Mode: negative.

MsmsSpectrum(id="S1", pepmass=293.1763, chargeState="1-", ce=21.5, peak_list=[(171.1012, 6), (173.8946, 5), (200.8578, 16), (208.1590, 5), (220.1471, 10, "C14H20O2-•"), (221.1541, 70, "C14H21O2- (C3H4O2 lost)"), (236.1052, 100, "C13H16O4-•"), (293.1765, 44, "C17H25O4- precursor")])
ID: Ion C17H25O4-, likely [M-H]- of C17H26O4; structure open. It comes off at 6.0 min.
Chance of each structure for C17H26O4 [M-H]-: CC(C)(C)C1=CC(O)(CCC(=O)O)C=C(C(C)(C)C)C1=O (0.36); CCOC(=O)C1=CC(O)(C(C)(C)C)C(=O)C(C(C)(C)C)=C1 (0.04); (3,5-ditert-butyl-4-hydroxyphenyl) 3-hydroxypropanoate, CC(C)(C)c1cc(OC(=O)CCO)cc(C(C)(C)C)c1O (0.04); other (0.56)

MsmsSpectrum(id="S2", pepmass=293.1759, chargeState="1-", ce=21.5, peak_list=[(71.0124, 7), (71.0208, 11), (200.8585, 5), (220.1463, 8), (221.1544, 62, "C14H21O2- (C3H4O2 lost)"), (236.1052, 100, "C13H16O4-•"), (236.1297, 4), (293.1769, 53, "C17H25O4- precursor")])
ID: Ion C17H25O4-, likely [M-H]- of C17H26O4; structure open. It comes off at 5.4 min.
Chance of each structure for C17H26O4 [M-H]-: CC(C)(C)C1=CC(O)(CCC(=O)O)C=C(C(C)(C)C)C1=O (0.36); CCOC(=O)C1=CC(O)(C(C)(C)C)C(=O)C(C(C)(C)C)=C1 (0.04); (3,5-ditert-butyl-4-hydroxyphenyl) 3-hydroxypropanoate, CC(C)(C)c1cc(OC(=O)CCO)cc(C(C)(C)C)c1O (0.04); other (0.56)

MsmsSpectrum(id="S3", pepmass=499.3643, chargeState="1-", ce=21.5, peak_list=[(125.0959, 70), (131.9195, 4), (137.8518, 4), (158.9747, 5), (169.0851, 5), (187.0968, 44, "C9H15O4-"), (227.8800, 4), (243.1240, 58, "C12H19O5-"), (255.2329, 80, "C16H31O2-"), (261.1345, 72, "C12H21O6-"), (345.4201, 5), (375.0858, 5), (393.4460, 4), (459.1860, 5), (499.3646, 100, "C28H51O7- precursor")])
ID: The ion is C28H51O7-. It comes off at 6.7 min.

MsmsSpectrum(id="S4", pepmass=293.1762, chargeState="1-", ce=21.5, peak_list=[(71.0121, 9), (171.1018, 56, "C9H15O3-"), (200.8582, 11), (220.1466, 11, "C14H20O2-•"), (221.1544, 71, "C14H21O2- (C3H4O2 lost)"), (236.1052, 100, "C13H16O4-•"), (293.1773, 48, "C17H25O4- precursor")])
ID: Ion C17H25O4-, likely [M-H]- of C17H26O4; structure open. It comes off at 4.1 min.
Chance of each structure for C17H26O4 [M-H]-: CC(C)(C)C1=CC(O)(CCC(=O)O)C=C(C(C)(C)C)C1=O (0.36); CCOC(=O)C1=CC(O)(C(C)(C)C)C(=O)C(C(C)(C)C)=C1 (0.04); (3,5-ditert-butyl-4-hydroxyphenyl) 3-hydroxypropanoate, CC(C)(C)c1cc(OC(=O)CCO)cc(C(C)(C)C)c1O (0.04); other (0.56)

MsmsSpectrum(id="S5", pepmass=596.3939, chargeState="1-", ce=21.5, peak_list=[(158.9739, 6), (311.2961, 26, "C20H39O2-"), (536.3726, 100, "C27H55NO7P- (C2H4O2 lost)")])
ID: [M+HCOO]- of LPC 20:0, C28H58NO7P (rule-based lipid annotation). It comes off at 6.9 min.

MsmsSpectrum(id="S6", pepmass=293.1761, chargeState="1-", ce=21.5, peak_list=[(71.0123, 6), (171.1014, 5), (200.8580, 11), (220.1452, 8), (221.1542, 61, "C14H21O2- (C3H4O2 lost)"), (236.1052, 100, "C13H16O4-•"), (293.1768, 55, "C17H25O4- precursor")])
ID: Ion C17H25O4-, likely [M-H]- of C17H26O4; structure open. It comes off at 4.8 min.
Chance of each structure for C17H26O4 [M-H]-: CC(C)(C)C1=CC(O)(CCC(=O)O)C=C(C(C)(C)C)C1=O (0.37); CCOC(=O)C1=CC(O)(C(C)(C)C)C(=O)C(C(C)(C)C)=C1 (0.04); (3,5-ditert-butyl-4-hydroxyphenyl) 3-hydroxypropanoate, CC(C)(C)c1cc(OC(=O)CCO)cc(C(C)(C)C)c1O (0.04); other (0.55)

MsmsSpectrum(id="S7", pepmass=471.3326, chargeState="1-", ce=21.5, peak_list=[(97.0645, 99), (141.0541, 16), (159.0652, 22), (215.0924, 67, "C10H15O5-"), (233.1026, 54, "C10H17O6-"), (239.7511, 10), (255.2330, 100, "C16H31O2-"), (471.3328, 81, "C26H47O7- precursor")])
ID: The ion is C26H47O7-. It comes off at 6.1 min.

MsmsSpectrum(id="S8", pepmass=293.1761, chargeState="1-", ce=21.5, peak_list=[(71.0122, 11), (171.1014, 11), (200.8584, 11), (220.1465, 9), (221.1543, 66, "C14H21O2- (C3H4O2 lost)"), (236.1051, 100, "C13H16O4-•"), (293.1767, 41, "C17H25O4- precursor")])
ID: Ion C17H25O4-, likely [M-H]- of C17H26O4; structure open. It comes off at 4.5 min.
Chance of each structure for C17H26O4 [M-H]-: CC(C)(C)C1=CC(O)(CCC(=O)O)C=C(C(C)(C)C)C1=O (0.36); CCOC(=O)C1=CC(O)(C(C)(C)C)C(=O)C(C(C)(C)C)=C1 (0.04); (3,5-ditert-butyl-4-hydroxyphenyl) 3-hydroxypropanoate, CC(C)(C)c1cc(OC(=O)CCO)cc(C(C)(C)C)c1O (0.04); other (0.56)

MsmsSpectrum(id="S9", pepmass=485.3488, chargeState="1-", ce=21.5, peak_list=[(53.9286, 6), (53.9619, 4), (91.9407, 4), (103.9240, 4), (111.0802, 66), (173.0811, 25, "C8H13O4-"), (193.8103, 5), (218.8225, 5), (229.1076, 60, "C11H17O5-"), (242.2264, 4), (247.1184, 61, "C11H19O6-"), (255.2332, 83, "C16H31O2-"), (292.2703, 5), (365.2742, 6), (432.3060, 5), (485.3489, 100, "C27H49O7- precursor")])
ID: The ion is C27H49O7-. It comes off at 6.4 min.

MsmsSpectrum(id="S10", pepmass=323.2231, chargeState="1-", ce=21.5, peak_list=[(56.9110, 6), (129.1633, 7), (173.8683, 11), (174.9554, 24), (200.1700, 6), (247.8160, 9), (253.1125, 7), (277.2173, 100, "C18H29O2- (CH2O2 lost)")])
ID: The ion is C19H31O4-. It comes off at 4.1 min.

MsmsSpectrum(id="S11", pepmass=293.1760, chargeState="1-", ce=21.5, peak_list=[(71.0122, 5), (171.1016, 6), (200.8578, 9), (220.1464, 5), (221.1546, 74, "C14H21O2- (C3H4O2 lost)"), (236.1052, 100, "C13H16O4-•"), (293.1767, 54, "C17H25O4- precursor")])
ID: Ion C17H25O4-, likely [M-H]- of C17H26O4; structure open. It comes off at 5.2 min.
Chance of each structure for C17H26O4 [M-H]-: CC(C)(C)C1=CC(O)(CCC(=O)O)C=C(C(C)(C)C)C1=O (0.37); CCOC(=O)C1=CC(O)(C(C)(C)C)C(=O)C(C(C)(C)C)=C1 (0.04); (3,5-ditert-butyl-4-hydroxyphenyl) 3-hydroxypropanoate, CC(C)(C)c1cc(OC(=O)CCO)cc(C(C)(C)C)c1O (0.04); other (0.55)

MsmsSpectrum(id="S12", pepmass=559.4736, chargeState="1-", ce=21.5, peak_list=[(175.8662, 5), (279.2330, 100, "C18H31O2-"), (399.7663, 5), (425.6960, 4), (515.2438, 8)])
ID: The ion is C36H63O4-. It comes off at 5.4 min.

MsmsSpectrum(id="S13", pepmass=301.2386, chargeState="1-", ce=21.5, peak_list=[(64.9885, 6, "HO4-"), (85.0883, 6), (198.8636, 7), (199.8507, 41), (200.8506, 6), (241.0354, 7), (242.8230, 19), (243.8236, 10), (255.2331, 100, "C16H31O2- (CH2O2 lost)")])
ID: The ion is C17H33O4-. It comes off at 6.6 min.

MsmsSpectrum(id="S14", pepmass=485.3487, chargeState="1-", ce=21.5, peak_list=[(53.9285, 3), (101.9382, 3), (111.0803, 53), (173.0814, 29, "C8H13O4-"), (229.1078, 64, "C11H17O5-"), (247.1185, 51, "C11H19O6-"), (255.2330, 79, "C16H31O2-"), (269.2485, 4, "C17H33O2-"), (485.3504, 100, "C27H49O7- precursor")])
ID: The ion is C27H49O7-. It comes off at 6.8 min.

MsmsSpectrum(id="S15", pepmass=325.2383, chargeState="1-", ce=21.5, peak_list=[(53.0191, 5), (53.0217, 5), (71.0239, 24), (279.2333, 100, "C18H31O2- (CH2O2 lost)")])
ID: The ion is C19H33O4-. It comes off at 5.3 min.

MsmsSpectrum(id="S16", pepmass=293.1761, chargeState="1-", ce=21.5, peak_list=[(71.0123, 11), (200.8584, 4), (220.1464, 9), (221.1543, 70, "C14H21O2- (C3H4O2 lost)"), (236.1052, 100, "C13H16O4-•"), (293.1767, 47, "C17H25O4- precursor")])
ID: The ion is C17H25O4-. It comes off at 6.7 min.

MsmsSpectrum(id="S17", pepmass=267.1604, chargeState="1-", ce=21.5, peak_list=[(141.9443, 7), (177.8843, 6), (223.1703, 38, "C14H23O2- (CO2 lost)"), (229.9033, 7), (267.1605, 100, "C15H23O4- precursor")])
ID: The ion is C15H23O4-. It comes off at 4.3 min.

MsmsSpectrum(id="S18", pepmass=325.2385, chargeState="1-", ce=21.5, peak_list=[(175.8642, 19), (216.8751, 19), (279.2331, 100, "C18H31O2- (CH2O2 lost)"), (291.7920, 17)])
ID: The ion is C19H33O4-. It comes off at 6.1 min.

MsmsSpectrum(id="S19", pepmass=293.1761, chargeState="1-", ce=21.5, peak_list=[(71.0121, 7), (171.1019, 33, "C9H15O3-"), (200.8578, 8), (220.1466, 10, "C14H20O2-•"), (221.1543, 57, "C14H21O2- (C3H4O2 lost)"), (236.1052, 100, "C13H16O4-•"), (236.1291, 4), (293.1768, 38, "C17H25O4- precursor")])
ID: Ion C17H25O4-, likely [M-H]- of C17H26O4; structure open. It comes off at 4.3 min.
Chance of each structure for C17H26O4 [M-H]-: CC(C)(C)C1=CC(O)(CCC(=O)O)C=C(C(C)(C)C)C1=O (0.36); CCOC(=O)C1=CC(O)(C(C)(C)C)C(=O)C(C(C)(C)C)=C1 (0.04); (3,5-ditert-butyl-4-hydroxyphenyl) 3-hydroxypropanoate, CC(C)(C)c1cc(OC(=O)CCO)cc(C(C)(C)C)c1O (0.04); other (0.56)

MsmsSpectrum(id="S20", pepmass=325.2386, chargeState="1-", ce=21.5, peak_list=[(153.9472, 9), (279.2336, 100, "C18H31O2- (CH2O2 lost)"), (312.0418, 7), (323.1108, 8)])
ID: The ion is C19H33O4-. It comes off at 5.8 min.

MsmsSpectrum(id="S21", pepmass=267.1602, chargeState="1-", ce=21.5, peak_list=[(59.0121, 10), (141.0903, 9), (160.9504, 7), (223.1698, 46, "C14H23O2- (CO2 lost)"), (229.1722, 10), (267.1605, 100, "C15H23O4- precursor")])
ID: The ion is C15H23O4-. It comes off at 4.0 min.

MsmsSpectrum(id="S22", pepmass=293.1760, chargeState="1-", ce=21.5, peak_list=[(71.0125, 9), (171.1016, 8), (200.8581, 13), (220.1465, 7), (221.1545, 70, "C14H21O2- (C3H4O2 lost)"), (236.1052, 100, "C13H16O4-•"), (244.8076, 4), (293.1768, 50, "C17H25O4- precursor")])
ID: Ion C17H25O4-, likely [M-H]- of C17H26O4; structure open. It comes off at 5.8 min.
Chance of each structure for C17H26O4 [M-H]-: CC(C)(C)C1=CC(O)(CCC(=O)O)C=C(C(C)(C)C)C1=O (0.37); CCOC(=O)C1=CC(O)(C(C)(C)C)C(=O)C(C(C)(C)C)=C1 (0.04); (3,5-ditert-butyl-4-hydroxyphenyl) 3-hydroxypropanoate, CC(C)(C)c1cc(OC(=O)CCO)cc(C(C)(C)C)c1O (0.04); other (0.55)

MsmsSpectrum(id="S23", pepmass=293.1760, chargeState="1-", ce=21.5, peak_list=[(71.0124, 6), (89.9474, 4), (200.8577, 17), (220.1470, 5), (221.1544, 76, "C14H21O2- (C3H4O2 lost)"), (236.1052, 100, "C13H16O4-•"), (293.1762, 42, "C17H25O4- precursor")])
ID: Ion C17H25O4-, likely [M-H]- of C17H26O4; structure open. It comes off at 6.5 min.
Chance of each structure for C17H26O4 [M-H]-: CC(C)(C)C1=CC(O)(CCC(=O)O)C=C(C(C)(C)C)C1=O (0.37); CCOC(=O)C1=CC(O)(C(C)(C)C)C(=O)C(C(C)(C)C)=C1 (0.04); (3,5-ditert-butyl-4-hydroxyphenyl) 3-hydroxypropanoate, CC(C)(C)c1cc(OC(=O)CCO)cc(C(C)(C)C)c1O (0.04); other (0.55)

MsmsSpectrum(id="S24", pepmass=317.2335, chargeState="1-", ce=21.5, peak_list=[(137.1305, 11), (176.8888, 12), (241.8158, 15), (271.2278, 100, "C16H31O3- (CH2O2 lost)"), (311.9221, 12)])
ID: The ion is C17H33O5-. Likely class: Fatty Acyls. It comes off at 4.1 min.

MsmsSpectrum(id="S25", pepmass=293.1760, chargeState="1-", ce=21.5, peak_list=[(171.1017, 8, "C9H15O3-"), (200.8579, 16), (220.1471, 8), (221.1541, 66, "C14H21O2- (C3H4O2 lost)"), (236.1051, 100, "C13H16O4-•"), (247.8875, 4), (293.1769, 49, "C17H25O4- precursor")])
ID: Ion C17H25O4-, likely [M-H]- of C17H26O4; structure open. It comes off at 5.0 min.
Chance of each structure for C17H26O4 [M-H]-: CC(C)(C)C1=CC(O)(CCC(=O)O)C=C(C(C)(C)C)C1=O (0.36); CCOC(=O)C1=CC(O)(C(C)(C)C)C(=O)C(C(C)(C)C)=C1 (0.04); (3,5-ditert-butyl-4-hydroxyphenyl) 3-hydroxypropanoate, CC(C)(C)c1cc(OC(=O)CCO)cc(C(C)(C)C)c1O (0.04); other (0.56)

MsmsSpectrum(id="S26", pepmass=325.2387, chargeState="1-", ce=21.5, peak_list=[(175.8666, 4), (279.2332, 100, "C18H31O2- (CH2O2 lost)"), (325.2416, 4, "C19H33O4- precursor")])
ID: The ion is C19H33O4-. It comes off at 5.7 min.

MsmsSpectrum(id="S27", pepmass=293.1762, chargeState="1-", ce=21.5, peak_list=[(71.0122, 6), (200.8574, 7), (220.1471, 9), (221.1543, 56, "C14H21O2- (C3H4O2 lost)"), (236.1052, 100, "C13H16O4-•"), (293.1767, 40, "C17H25O4- precursor")])
ID: The ion is C17H25O4-. It comes off at 6.9 min.

MsmsSpectrum(id="S28", pepmass=293.1760, chargeState="1-", ce=21.5, peak_list=[(70.9876, 8), (70.9919, 9), (71.0123, 6), (171.1016, 10), (200.8583, 4), (220.1466, 6), (221.1541, 64, "C14H21O2- (C3H4O2 lost)"), (236.1053, 100, "C13H16O4-•"), (293.1769, 43, "C17H25O4- precursor")])
ID: Ion C17H25O4-, likely [M-H]- of C17H26O4; structure open. It comes off at 4.6 min.
Chance of each structure for C17H26O4 [M-H]-: CC(C)(C)C1=CC(O)(CCC(=O)O)C=C(C(C)(C)C)C1=O (0.36); CCOC(=O)C1=CC(O)(C(C)(C)C)C(=O)C(C(C)(C)C)=C1 (0.04); (3,5-ditert-butyl-4-hydroxyphenyl) 3-hydroxypropanoate, CC(C)(C)c1cc(OC(=O)CCO)cc(C(C)(C)C)c1O (0.04); other (0.56)

MsmsSpectrum(id="S29", pepmass=293.1759, chargeState="1-", ce=21.5, peak_list=[(71.0122, 7), (220.1464, 9), (221.1543, 68, "C14H21O2- (C3H4O2 lost)"), (236.1052, 100, "C13H16O4-•"), (236.1289, 5), (293.1769, 69, "C17H25O4- precursor")])
ID: The ion is C17H25O4-. It comes off at 5.6 min.

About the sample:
Species: Solanum lycopersicum
Instrument: Thermo Q Exactive Plus Orbitrap
Study design: Lipidome of tomato roots under hypoxia (48 h waterlogging) compared with control plants, analysed by reversed-phase LC-MS/MS. Nine biological replicates per condition, each injected as technical replicates in two polarity runs.
Method: C30 reversed phase, negative mode
Material: roots
Strain: Moneymaker
Treatment: hypoxia (48 h waterlogging)
Extract: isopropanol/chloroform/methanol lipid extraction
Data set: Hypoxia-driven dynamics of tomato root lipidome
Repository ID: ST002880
